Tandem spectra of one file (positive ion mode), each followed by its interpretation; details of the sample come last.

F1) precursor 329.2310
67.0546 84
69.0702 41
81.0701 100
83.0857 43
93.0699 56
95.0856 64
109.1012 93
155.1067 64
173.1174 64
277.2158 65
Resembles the [M+H]+ spectrum of FA 18:2;O (m/z 297.2424); the precursor differs by +O2. Likely C18H32O5, observed as [M+H]+. Likely change: two more oxygens. The scaffold is a hypothesis. Observed at 3.6 min.

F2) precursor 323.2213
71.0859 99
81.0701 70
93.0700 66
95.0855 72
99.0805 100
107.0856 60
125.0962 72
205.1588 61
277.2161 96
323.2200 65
Fragments: 277.2161 C18H29O2+, 125.0962 C8H13O+, 99.0805 C6H11O+, 95.0855 C7H11+, 81.0701 C6H9+, 71.0859 C5H11+. The ion is C19H31O4+. Confidence 1.00. Observed at 3.6 min.

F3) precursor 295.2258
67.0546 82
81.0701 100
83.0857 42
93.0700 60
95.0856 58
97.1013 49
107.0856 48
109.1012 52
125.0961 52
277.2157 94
The ion is C18H31O3+. Confidence 1.00. Observed at 3.6 min.

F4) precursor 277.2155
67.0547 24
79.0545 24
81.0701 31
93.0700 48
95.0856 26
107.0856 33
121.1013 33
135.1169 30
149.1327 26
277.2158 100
The ion is C18H29O2+. Confidence 1.00. Observed at 3.6 min.

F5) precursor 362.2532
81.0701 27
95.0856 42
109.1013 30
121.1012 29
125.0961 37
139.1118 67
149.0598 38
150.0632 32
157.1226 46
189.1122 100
Likely formula C18H32O6 ([M+NH4]+, ion C18H36NO6+). Confidence 0.92. Observed at 3.7 min.

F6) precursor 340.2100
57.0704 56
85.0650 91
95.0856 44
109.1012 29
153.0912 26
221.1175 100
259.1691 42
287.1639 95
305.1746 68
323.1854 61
Likely formula C18H26O5 ([M+NH4]+, ion C18H30NO5+). Confidence 0.98. Observed at 3.7 min.

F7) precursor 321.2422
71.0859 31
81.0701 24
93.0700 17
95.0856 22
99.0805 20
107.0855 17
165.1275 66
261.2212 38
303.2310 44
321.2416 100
Fragments: 303.2310 C20H31O2+, 261.2212 C18H29O+, 165.1275 C11H17O+. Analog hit: 8-hydroxy-8-(3-octyloxiran-2-yl)octanoic acid | CCCCCCCCC1OC1C(O)CCCCCCC(=O)O | [M+H-2H2O]+ | delta +42.0106 | +C2H2O. Ion formula C20H33O3+. Treat the relationship as a lead only. Observed at 3.7 min.

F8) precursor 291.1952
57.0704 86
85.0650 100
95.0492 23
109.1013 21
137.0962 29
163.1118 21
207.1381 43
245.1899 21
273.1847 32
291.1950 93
Main product ions: 207.1381 C13H19O2+, 85.0650 C5H9O+, 57.0704 C4H9+. The ion is C18H27O3+. Confidence 0.99. Observed at 3.7 min.

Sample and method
Source: Homo sapiens
Acquired on: Q Exactive
This injection: time: day 14; extract: ethanol-water (9:1); material: arm skin swab; method: C18 reverse phase, positive ESI, Q Exactive
Keywords: SEED, untargeted metabolomics, fecal
